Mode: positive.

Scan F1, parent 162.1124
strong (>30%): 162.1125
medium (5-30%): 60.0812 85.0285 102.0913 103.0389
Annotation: Ion formula C7H16NO3+; adduct and structure open. Observed at 0.3 min.
Annotated peaks: 60.0812 = C3H10N+ (C4H6O3 lost); 85.0285 = C4H5O2+ (C3H11NO lost); 102.0913 = C5H12NO+ (C2H4O2 lost); 103.0389 = C4H7O3+ (C3H9N lost); 162.1125 = precursor

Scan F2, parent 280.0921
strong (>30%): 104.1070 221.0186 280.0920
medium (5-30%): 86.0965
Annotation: [M+Na]+ of C8H20NO6P: Glycero-3-phosphocholine, C[N+](C)(C)CCOP(=O)([O-])OCC(O)CO. Likely class: Glycerophospholipids. Observed at 0.3 min.
Annotated peaks: 86.0965 = C5H12N+ (C3H8NaO6P lost); 104.1070 = C5H14NO+ choline; 221.0186 = C5H11NaO6P+ (piece *CCOP(=O)([O-])OCC(O)CO); 280.0920 = precursor
Possible structures for C8H20NO6P [M+Na]+ (probability): Glycero-3-phosphocholine, C[N+](C)(C)CCOP(=O)([O-])OCC(O)CO, p=0.98; other, p=0.02

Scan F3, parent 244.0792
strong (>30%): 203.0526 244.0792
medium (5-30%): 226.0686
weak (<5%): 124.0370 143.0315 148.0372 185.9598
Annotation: Likely formula C8H15NO6 ([M+Na]+, ion C8H15NNaO6+). Likely class: Organooxygen compounds. Observed at 0.3 min.
Annotated peaks: 124.0370 = C4H7NNaO2+ (C4H8O4 lost); 143.0315 = C4H8NaO4+ (C4H7NO2 lost); 203.0526 = C6H12NaO6+ (C2H3N lost); 226.0686 = C8H13NNaO5+ (H2O lost); 244.0792 = precursor
Possible structures for C8H15NO6 [M+Na]+ (probability): N#CCC(O)C(O)C(O)C(O)C(O)CO (in silico), p=0.15; N-Acetyl-D-Mannosamine, CC(=O)NC(C=O)C(O)C(O)C(O)CO, p=0.13; N-acetylglucosamine, CC(=O)NC1C(O)OC(CO)C(O)C1O, p=0.06; other, p=0.66

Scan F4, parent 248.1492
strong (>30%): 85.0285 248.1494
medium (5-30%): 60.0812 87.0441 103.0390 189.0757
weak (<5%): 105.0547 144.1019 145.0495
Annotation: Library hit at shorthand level: CAR 4:0;O | C11H21NO5 | [M+H]+. The places of the oxygens and of any double bond are not determined. Observed at 0.3 min.
Annotated peaks: 60.0812 = C3H10N+ (C8H12O5 lost); 85.0285 = C4H5O2+ (C7H17NO3 lost); 103.0390 = C4H7O3+ (C7H15NO2 lost); 144.1019 = C7H14NO2+ (C4H8O3 lost); 189.0757 = C8H13O5+ (C3H9N lost); 248.1494 = precursor

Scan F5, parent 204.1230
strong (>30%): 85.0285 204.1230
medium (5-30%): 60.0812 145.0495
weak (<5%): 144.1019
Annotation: Ion formula C9H18NO4+; adduct and structure open. Likely class: Carboxylic acids and derivatives. Observed at 0.4 min.
Annotated peaks: 60.0812 = C3H10N+ (C6H8O4 lost); 85.0285 = C4H5O2+ (C5H13NO2 lost); 145.0495 = C6H9O4+ (C3H9N lost); 204.1230 = precursor

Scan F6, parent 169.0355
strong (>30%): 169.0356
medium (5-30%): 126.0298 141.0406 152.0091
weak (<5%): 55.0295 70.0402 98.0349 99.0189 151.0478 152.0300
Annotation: Putatively Uric acid (C5H4N4O3, [M+H]+): c1(=O)[nH]c(=O)c2[nH]c(=O)[nH]c2[nH]1. Observed at 0.4 min.
Annotated peaks: 98.0349 = C3H4N3O+ (C2HNO2 lost); 126.0298 = C4H4N3O2+ (HNCO lost); 141.0406 = C4H5N4O2+ (CO lost); 169.0356 = precursor

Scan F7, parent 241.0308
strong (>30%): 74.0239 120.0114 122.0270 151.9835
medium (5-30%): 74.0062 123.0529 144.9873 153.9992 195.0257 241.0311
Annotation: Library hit: Cystine; C6H12N2O4S2; [M+H]+; NC(CSSCC(N)C(=O)O)C(=O)O. Observed at 0.4 min.
Annotated peaks: 74.0062 = C2H4NS+ (C4H9NO4S lost); 74.0239 = C2H4NO2+ (C4H9NO2S2 lost); 120.0114 = C3H6NO2S+ (C3H7NO2S lost); 122.0270 = C3H8NO2S+ (C3H5NO2S lost); 151.9835 = C3H6NO2S2+ (C3H7NO2 lost); 153.9992 = C3H8NO2S2+ (C3H5NO2 lost); 195.0257 = C5H11N2O2S2+ (CH2O2 lost); 241.0311 = precursor

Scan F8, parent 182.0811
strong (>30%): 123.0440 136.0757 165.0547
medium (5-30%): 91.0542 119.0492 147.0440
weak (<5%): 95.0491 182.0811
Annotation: Neutral formula C9H11NO3 ([M+H]+); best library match Tyrosine, SMILES NC(Cc1ccc(O)cc1)C(=O)O. Observed at 0.4 min.
Annotated peaks: 91.0542 = C7H7+ (C2H5NO3 lost); 95.0491 = C6H7O+ (C3H5NO2 lost); 119.0492 = C8H7O+ (CH5NO2 lost); 123.0440 = C7H7O2+ (C2H5NO lost); 136.0757 = C8H10NO+ (CH2O2 lost); 147.0440 = C9H7O2+ (H2O + NH3 lost); 165.0547 = C9H9O3+ (NH3 lost); 182.0811 = precursor

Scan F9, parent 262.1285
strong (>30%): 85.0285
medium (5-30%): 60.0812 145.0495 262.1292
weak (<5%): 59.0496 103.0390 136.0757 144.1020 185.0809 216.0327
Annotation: Fragments are those of a acylcarnitine. Mass fits CAR 4:1;O2, C11H19NO6, as [M+H]+. Observed at 0.4 min.
Annotated peaks: 60.0812 = C3H10N+; 85.0285 = C4H5O2+ (C7H15NO4 lost); 103.0390 = C4H7O3+ (C7H13NO3 lost); 145.0495 = C6H9O4+ (C5H11NO2 lost); 262.1292 = precursor

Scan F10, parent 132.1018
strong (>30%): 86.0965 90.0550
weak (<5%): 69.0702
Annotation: Ion formula C6H14NO2+; adduct and structure open. Possibly formed in the source. Observed at 0.4 min.
Annotated peaks: 86.0965 = C5H12N+ (CH2O2 lost); 90.0550 = C3H8NO2+ (C3H6 lost)

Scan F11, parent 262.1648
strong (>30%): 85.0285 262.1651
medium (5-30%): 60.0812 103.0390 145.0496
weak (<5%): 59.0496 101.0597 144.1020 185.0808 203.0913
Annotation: [M+H]+ of CAR 5:0;O, C12H23NO5 (rule-based lipid annotation). The places of the oxygens and of any double bond are not determined. Observed at 0.4 min.
Annotated peaks: 60.0812 = C3H10N+; 85.0285 = C4H5O2+ (C8H19NO3 lost); 101.0597 = C5H9O2+ (C7H15NO3 lost); 103.0390 = C4H7O3+ (C8H17NO2 lost); 144.1020 = C7H14NO2+ (C5H10O3 lost); 145.0496 = C6H9O4+ (C6H15NO lost); 203.0913 = C9H15O5+ (C3H9N lost); 262.1651 = precursor

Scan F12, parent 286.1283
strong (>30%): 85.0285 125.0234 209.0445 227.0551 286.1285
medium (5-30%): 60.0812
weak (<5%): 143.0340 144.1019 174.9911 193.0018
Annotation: Ion formula C13H20NO6+; adduct and structure open. Observed at 0.4 min.
Annotated peaks: 60.0812 = C3H10N+; 85.0285 = C4H5O2+; 125.0234 = C6H5O3+ (C7H15NO3 lost); 144.1019 = C7H14NO2+ (C6H6O4 lost); 209.0445 = C10H9O5+ (C3H11NO lost); 227.0551 = C10H11O6+ (C3H9N lost); 286.1285 = precursor

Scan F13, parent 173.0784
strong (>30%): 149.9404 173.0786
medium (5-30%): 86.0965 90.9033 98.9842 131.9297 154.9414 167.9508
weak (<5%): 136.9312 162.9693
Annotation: Not annotated. Observed at 0.5 min.

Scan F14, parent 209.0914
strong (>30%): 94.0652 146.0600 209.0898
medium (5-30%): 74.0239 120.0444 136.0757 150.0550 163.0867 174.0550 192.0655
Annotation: C10H12N2O3, seen as [M+H]+. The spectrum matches Kynurenine, Nc1ccccc1C(=O)CC(N)C(=O)O (MSI level 2). Observed at 0.5 min.
Annotated peaks: 74.0239 = C2H4NO2+ (C8H9NO lost); 94.0652 = C6H8N+ (piece *c1ccccc1N); 120.0444 = C7H6NO+ (piece *C(=O)c1ccccc1N); 136.0757 = C8H10NO+ (piece *CC(=O)c1ccccc1N); 146.0600 = C9H8NO+ (CH5NO2 lost); 150.0550 = C8H8NO2+ (C2H5NO lost); 163.0867 = C9H11N2O+ (CH2O2 lost); 174.0550 = C10H8NO2+ (H2O + NH3 lost); 192.0655 = C10H10NO3+ (NH3 lost); 209.0898 = precursor

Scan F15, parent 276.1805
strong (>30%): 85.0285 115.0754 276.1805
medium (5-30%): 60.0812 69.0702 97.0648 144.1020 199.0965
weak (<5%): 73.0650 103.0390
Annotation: Fragments are those of a acylcarnitine. Mass fits CAR 6:0;O, C13H25NO5, as [M+H]+. Observed at 0.6 min.
Annotated peaks: 60.0812 = C3H10N+; 69.0702 = C5H9+; 85.0285 = C4H5O2+ (C9H21NO3 lost); 97.0648 = C6H9O+ (C7H17NO4 lost); 115.0754 = C6H11O2+ (C7H15NO3 lost); 144.1020 = C7H14NO2+ (C6H12O3 lost); 199.0965 = C10H15O4+ (C3H11NO lost); 276.1805 = precursor

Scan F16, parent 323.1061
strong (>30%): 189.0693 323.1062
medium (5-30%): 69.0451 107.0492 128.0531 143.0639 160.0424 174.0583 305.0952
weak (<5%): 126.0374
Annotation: Ion formula C15H19N2O4S+; adduct and structure open. Observed at 0.6 min.
Annotated peaks: 69.0451 = C3H5N2+; 107.0492 = C7H7O+; 126.0374 = C6H8NS+ (C9H11NO4 lost); 128.0531 = C6H10NS+ (C9H9NO4 lost); 143.0639 = C6H11N2S+ (C9H8O4 lost); 160.0424 = C6H10NO2S+ (C9H9NO2 lost); 174.0583 = C7H12NO2S+ (C8H7NO2 lost); 189.0693 = C7H13N2O2S+ (C8H6O2 lost); 305.0952 = C15H17N2O3S+ (H2O lost); 323.1062 = precursor

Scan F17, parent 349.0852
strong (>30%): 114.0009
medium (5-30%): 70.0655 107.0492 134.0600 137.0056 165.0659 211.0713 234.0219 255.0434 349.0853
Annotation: Ion formula C16H17N2O5S+; adduct and structure open. Observed at 0.6 min.
Annotated peaks: 70.0655 = C4H8N+; 107.0492 = C7H7O+; 114.0009 = C4H4NOS+; 134.0600 = C8H8NO+; 137.0056 = C7H5OS+; 165.0659 = C8H9N2O2+ (C8H8O3S lost); 211.0713 = C9H11N2O4+ (C7H6OS lost); 234.0219 = C11H8NO3S+ (C5H9NO2 lost); 255.0434 = C10H11N2O4S+ (C6H6O lost); 349.0853 = precursor

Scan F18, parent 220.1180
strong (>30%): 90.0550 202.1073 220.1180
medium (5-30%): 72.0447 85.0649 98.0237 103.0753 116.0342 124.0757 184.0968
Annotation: Level 2: pantothenic acid | C9H17NO5 | [M+H]+ | CC(C)(CO)C(O)C(=O)NCCC(=O)O. Observed at 0.6 min.
Annotated peaks: 72.0447 = C3H6NO+ (C6H12O4 lost); 85.0649 = C5H9O+ (C4H9NO4 lost); 90.0550 = C3H8NO2+ (C6H10O3 lost); 98.0237 = C4H4NO2+ (C5H14O3 lost); 103.0753 = C5H11O2+ (piece *C(O)C(C)(C)CO); 116.0342 = C4H6NO3+ (piece *C(=O)NCCC(=O)O); 124.0757 = C7H10NO+ (C2H8O4 lost); 184.0968 = C9H14NO3+ (2 H2O lost); 202.1073 = C9H16NO4+ (H2O lost); 220.1180 = precursor

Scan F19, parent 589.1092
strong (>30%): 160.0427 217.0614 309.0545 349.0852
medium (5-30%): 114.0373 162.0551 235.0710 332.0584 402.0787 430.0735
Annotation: Unassigned. Observed at 0.6 min.

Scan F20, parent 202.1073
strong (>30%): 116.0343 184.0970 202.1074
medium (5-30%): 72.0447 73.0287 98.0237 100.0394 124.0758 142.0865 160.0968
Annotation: Ion formula C9H16NO4+; adduct and structure open. Co-elutes with F18, which gives this ion as a fragment: possibly formed in the source. Observed at 0.6 min.
Annotated peaks: 72.0447 = C3H6NO+ (C6H10O3 lost); 73.0287 = C3H5O2+ (C6H11NO2 lost); 98.0237 = C4H4NO2+ (C5H12O2 lost); 100.0394 = C4H6NO2+ (C5H10O2 lost); 116.0343 = C4H6NO3+ (C5H10O lost); 124.0758 = C7H10NO+ (C2H6O3 lost); 142.0865 = C7H12NO2+ (C2H4O2 lost); 160.0968 = C7H14NO3+ (C2H2O lost); 184.0970 = C9H14NO3+ (H2O lost); 202.1074 = precursor

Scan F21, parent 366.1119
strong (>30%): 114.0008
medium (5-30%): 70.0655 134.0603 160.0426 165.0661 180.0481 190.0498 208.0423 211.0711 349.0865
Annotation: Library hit: Amoxicillin; C16H19N3O5S; [M+H]+; CC1(C)SC2C(NC(=O)C(N)c3ccc(O)cc3)C(=O)N2C1C(=O)O. Observed at 0.7 min.
Annotated peaks: 70.0655 = C4H8N+; 114.0008 = C4H4NOS+; 134.0603 = C8H8NO+; 160.0426 = C6H10NO2S+; 165.0661 = C8H9N2O2+ (piece *NC(=O)C(N)c1ccc(O)cc1); 180.0481 = C9H10NOS+ (C7H10N2O4 lost); 190.0498 = C10H8NO3+ (C6H12N2O2S lost); 208.0423 = C10H10NO2S+ (C6H10N2O3 lost); 211.0711 = C9H11N2O4+ (C7H9NOS lost)

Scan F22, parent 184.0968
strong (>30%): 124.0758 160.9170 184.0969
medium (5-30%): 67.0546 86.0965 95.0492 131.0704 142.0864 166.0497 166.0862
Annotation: Ion formula C9H14NO3+; adduct and structure open. Observed at 0.7 min.
Annotated peaks: 67.0546 = C5H7+ (C4H7NO3 lost); 86.0965 = C5H12N+ (C4H2O3 lost); 95.0492 = C6H7O+ (C3H7NO2 lost); 124.0758 = C7H10NO+ (C2H4O2 lost); 131.0704 = C6H11O3+ (C3H3N lost); 142.0864 = C7H12NO2+ (C2H2O lost); 166.0862 = C9H12NO2+ (H2O lost); 184.0969 = precursor
Possible structures for C9H15NO4 [M+H-H2O]+ (probability): CC(=CC(=O)NCCC(=O)O)CCO (in silico), p=0.12; other, p=0.88

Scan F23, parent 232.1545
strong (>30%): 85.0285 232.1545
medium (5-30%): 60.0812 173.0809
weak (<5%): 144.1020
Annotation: [M]+ of CAR 4:0, C11H22NO4; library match, given at the level the spectrum supports. Observed at 0.7 min.
Annotated peaks: 60.0812 = C3H10N+ (C8H12O4 lost); 85.0285 = C4H5O2+ (C7H17NO2 lost); 144.1020 = C7H14NO2+ (C4H8O2 lost); 173.0809 = C8H13O4+ (C3H9N lost); 232.1545 = precursor

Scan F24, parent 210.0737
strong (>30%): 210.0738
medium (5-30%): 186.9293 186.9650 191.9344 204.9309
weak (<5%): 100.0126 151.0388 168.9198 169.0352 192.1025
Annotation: Unknown. Observed at 0.8 min.

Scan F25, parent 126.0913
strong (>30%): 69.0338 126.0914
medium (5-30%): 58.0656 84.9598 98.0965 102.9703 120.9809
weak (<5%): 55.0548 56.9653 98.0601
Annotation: Ion formula C7H12NO+; adduct and structure open. Observed at 0.9 min.
Annotated peaks: 55.0548 = C4H7+ (C3H5NO lost); 58.0656 = C3H8N+ (C4H4O lost); 69.0338 = C4H5O+ (C3H7N lost); 98.0601 = C5H8NO+ (C2H4 lost); 98.0965 = C6H12N+ (CO lost); 126.0914 = precursor

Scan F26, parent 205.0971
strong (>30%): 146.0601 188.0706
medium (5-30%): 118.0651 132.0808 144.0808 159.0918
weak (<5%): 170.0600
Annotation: Tryptophan, C11H12N2O2, [M+H]+, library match (level 2). SMILES NC(Cc1c[nH]c2ccccc12)C(=O)O Could also be O=C(O)CNCc1c[nH]c2ccccc12. Observed at 0.9 min.
Annotated peaks: 118.0651 = C8H8N+ (C3H5NO2 lost); 132.0808 = C9H10N+ (C2H3NO2 lost); 144.0808 = C10H10N+ (CH3NO2 lost); 146.0601 = C9H8NO+ (C2H5NO lost); 159.0918 = C10H11N2+ (CH2O2 lost); 170.0600 = C11H8NO+ (H2O + NH3 lost); 188.0706 = C11H10NO2+ (NH3 lost)

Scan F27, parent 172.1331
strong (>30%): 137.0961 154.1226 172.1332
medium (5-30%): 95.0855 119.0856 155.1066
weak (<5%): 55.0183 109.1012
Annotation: gabapentin, C9H17NO2, [M+H]+, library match (level 2). SMILES O=C(O)CC1(CN)CCCCC1. Observed at 1.0 min.
Annotated peaks: 55.0183 = C3H3O+ (C6H15NO lost); 95.0855 = C7H11+ (C2H7NO2 lost); 109.1012 = C8H13+ (CH5NO2 lost); 119.0856 = C9H11+ (2 H2O + NH3 lost); 137.0961 = C9H13O+ (H2O + NH3 lost); 154.1226 = C9H16NO+ (H2O lost); 155.1066 = C9H15O2+ (NH3 lost); 172.1332 = precursor

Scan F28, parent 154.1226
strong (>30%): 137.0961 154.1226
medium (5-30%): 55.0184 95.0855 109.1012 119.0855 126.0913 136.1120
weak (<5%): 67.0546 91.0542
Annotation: Ion formula C9H16NO+; adduct and structure open. Observed at 1.0 min.
Annotated peaks: 55.0184 = C3H3O+ (C6H13N lost); 67.0546 = C5H7+ (C4H9NO lost); 91.0542 = C7H7+ (C2H9NO lost); 95.0855 = C7H11+ (C2H5NO lost); 109.1012 = C8H13+ (CH3NO lost); 119.0855 = C9H11+ (H2O + NH3 lost); 126.0913 = C7H12NO+ (C2H4 lost); 136.1120 = C9H14N+ (H2O lost); 137.0961 = C9H13O+ (NH3 lost); 154.1226 = precursor

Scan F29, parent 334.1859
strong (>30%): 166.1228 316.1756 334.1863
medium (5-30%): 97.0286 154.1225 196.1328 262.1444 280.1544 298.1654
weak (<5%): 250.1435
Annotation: Likely formula C15H27NO7 ([M+H]+, ion C15H28NO7+). Observed at 1.0 min.
Annotated peaks: 97.0286 = C5H5O2+; 154.1225 = C9H16NO+ (C6H12O6 lost); 166.1228 = C10H16NO+ (C5H12O6 lost); 196.1328 = C11H18NO2+ (C4H10O5 lost); 250.1435 = C14H20NO3+ (CH8O4 lost); 262.1444 = C15H20NO3+ (H8O4 lost); 280.1544 = C15H22NO4+ (3 H2O lost); 298.1654 = C15H24NO5+ (2 H2O lost); 316.1756 = C15H26NO6+ (H2O lost); 334.1863 = precursor

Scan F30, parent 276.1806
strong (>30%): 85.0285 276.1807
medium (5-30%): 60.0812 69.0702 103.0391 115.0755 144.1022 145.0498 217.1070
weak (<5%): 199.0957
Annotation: Lipid: CAR 6:0;O (C13H25NO5, [M+H]+). Observed at 1.0 min.
Annotated peaks: 60.0812 = C3H10N+; 69.0702 = C5H9+; 85.0285 = C4H5O2+ (C9H21NO3 lost); 103.0391 = C4H7O3+ (C9H19NO2 lost); 115.0755 = C6H11O2+ (C7H15NO3 lost); 144.1022 = C7H14NO2+ (C6H12O3 lost); 145.0498 = C6H9O4+ (C7H17NO lost); 199.0957 = C10H15O4+ (C3H11NO lost); 217.1070 = C10H17O5+ (C3H9N lost); 276.1807 = precursor

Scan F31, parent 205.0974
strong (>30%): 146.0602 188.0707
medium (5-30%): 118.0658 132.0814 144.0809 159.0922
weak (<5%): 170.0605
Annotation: [M+H]+ of Tryptophan (C11H12N2O2); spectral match. NC(Cc1c[nH]c2ccccc12)C(=O)O Could also be O=C(O)CNCc1c[nH]c2ccccc12. Observed at 1.2 min.
Annotated peaks: 118.0658 = C8H8N+ (C3H5NO2 lost); 132.0814 = C9H10N+ (C2H3NO2 lost); 144.0809 = C10H10N+ (CH3NO2 lost); 146.0602 = C9H8NO+ (C2H5NO lost); 159.0922 = C10H11N2+ (CH2O2 lost); 170.0605 = C11H8NO+ (H2O + NH3 lost); 188.0707 = C11H10NO2+ (NH3 lost)

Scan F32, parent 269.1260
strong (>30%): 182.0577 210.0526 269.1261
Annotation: Likely formula C14H18N2O2 ([M+Na]+, ion C14H18N2NaO2+). Observed at 1.4 min.
Annotated peaks: 182.0577 = C10H9NNaO+ (C4H9NO lost); 210.0526 = C11H9NNaO2+ (C3H9N lost); 269.1261 = precursor
Possible structures for C14H18N2O2 [M+Na]+ (probability): Quinterenol, CC(C)NCC(O)c1ccc(O)c2ncccc12, p=0.27; other, p=0.73

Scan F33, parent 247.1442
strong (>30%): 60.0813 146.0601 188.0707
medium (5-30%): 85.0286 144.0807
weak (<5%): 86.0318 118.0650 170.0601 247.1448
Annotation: [M+H]+ of Hypaphorine (C14H18N2O2); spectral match. C[N+](C)(C)C(Cc1c[nH]c2ccccc12)C(=O)[O-] Regioisomers cannot be ruled out by MS2. Observed at 1.4 min.
Annotated peaks: 60.0813 = C3H10N+ protonated trimethylamine; 118.0650 = C8H8N+ (piece *c1c[nH]c2ccccc12); 144.0807 = C10H10N+ (C4H9NO2 lost); 146.0601 = C9H8NO+ (C5H11NO lost); 170.0601 = C11H8NO+ (C3H11NO lost); 188.0707 = C11H10NO2+ (C3H9N lost); 247.1448 = precursor

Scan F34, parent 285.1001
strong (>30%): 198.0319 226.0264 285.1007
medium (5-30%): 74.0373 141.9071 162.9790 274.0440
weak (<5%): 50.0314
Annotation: Ion formula C14H18KN2O2+; adduct and structure open. This ion alone may not settle the call. Observed at 1.4 min.
Annotated peaks: 198.0319 = C10H9KNO+ (C4H9NO lost); 226.0264 = C11H9KNO2+ (C3H9N lost); 285.1007 = precursor

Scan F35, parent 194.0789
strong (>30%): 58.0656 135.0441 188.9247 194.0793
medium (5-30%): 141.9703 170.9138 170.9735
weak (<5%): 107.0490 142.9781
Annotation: Ion formula C8H13NNaO3+; adduct and structure open. This ion alone may not settle the call. Observed at 1.8 min.
Annotated peaks: 58.0656 = C3H8N+ (C5H5NaO3 lost); 107.0490 = C7H7O+ (CH6NNaO2 lost); 135.0441 = C8H7O2+ (H6NNaO lost); 194.0793 = precursor

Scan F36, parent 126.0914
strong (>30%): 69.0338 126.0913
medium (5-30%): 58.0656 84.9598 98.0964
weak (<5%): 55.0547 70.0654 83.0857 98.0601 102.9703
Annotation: Ion formula C7H12NO+; adduct and structure open. Observed at 1.8 min.
Annotated peaks: 55.0547 = C4H7+ (C3H5NO lost); 58.0656 = C3H8N+ (C4H4O lost); 69.0338 = C4H5O+ (C3H7N lost); 83.0857 = C6H11+ (HNCO lost); 98.0601 = C5H8NO+ (C2H4 lost); 98.0964 = C6H12N+ (CO lost); 126.0913 = precursor

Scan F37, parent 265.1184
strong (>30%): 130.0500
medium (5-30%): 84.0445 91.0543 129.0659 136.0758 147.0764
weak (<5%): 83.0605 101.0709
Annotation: Phenylacetylglutamine, C13H16N2O4, [M+H]+, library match (level 2). SMILES OC(=O)C(CCC(N)=O)NC(=O)Cc1ccccc1 A positional isomer or stereoisomer could give the same spectrum. Observed at 1.9 min.
Annotated peaks: 83.0605 = C4H7N2+ (C9H10O4 lost); 84.0445 = C4H6NO+ (C9H11NO3 lost); 91.0543 = C7H7+ benzyl/tropylium; 101.0709 = C4H9N2O+ (C9H8O3 lost); 129.0659 = C5H9N2O2+ (C8H8O2 lost); 130.0500 = C5H8NO3+ (piece *C(CCC(N)=O)C(=O)O); 136.0758 = C8H10NO+ (piece *NC(=O)Cc1ccccc1); 147.0764 = C5H11N2O3+ (piece *NC(CCC(N)=O)C(=O)O)

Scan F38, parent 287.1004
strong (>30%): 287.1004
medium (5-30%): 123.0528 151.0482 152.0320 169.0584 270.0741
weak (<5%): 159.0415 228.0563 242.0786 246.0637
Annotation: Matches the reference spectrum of Phenylacetylglutamine. Formula C13H16N2O4, ion [M+Na]+, structure NC(=O)CCC(NC(=O)Cc1ccccc1)C(=O)O. Observed at 1.9 min.
Annotated peaks: 123.0528 = C4H8N2NaO+ (C9H8O3 lost); 151.0482 = C5H8N2NaO2+ (C8H8O2 lost); 152.0320 = C5H7NNaO3+ (C8H9NO lost); 169.0584 = C5H10N2NaO3+ (C8H6O lost); 270.0741 = C13H13NNaO4+ (NH3 lost); 287.1004 = precursor

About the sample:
Organism: Homo sapiens
Mass spectrometer: Q Exactive
Preparation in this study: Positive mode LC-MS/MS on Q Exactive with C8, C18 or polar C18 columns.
Method: positive mode, polar C18 column, Q Exactive
Project: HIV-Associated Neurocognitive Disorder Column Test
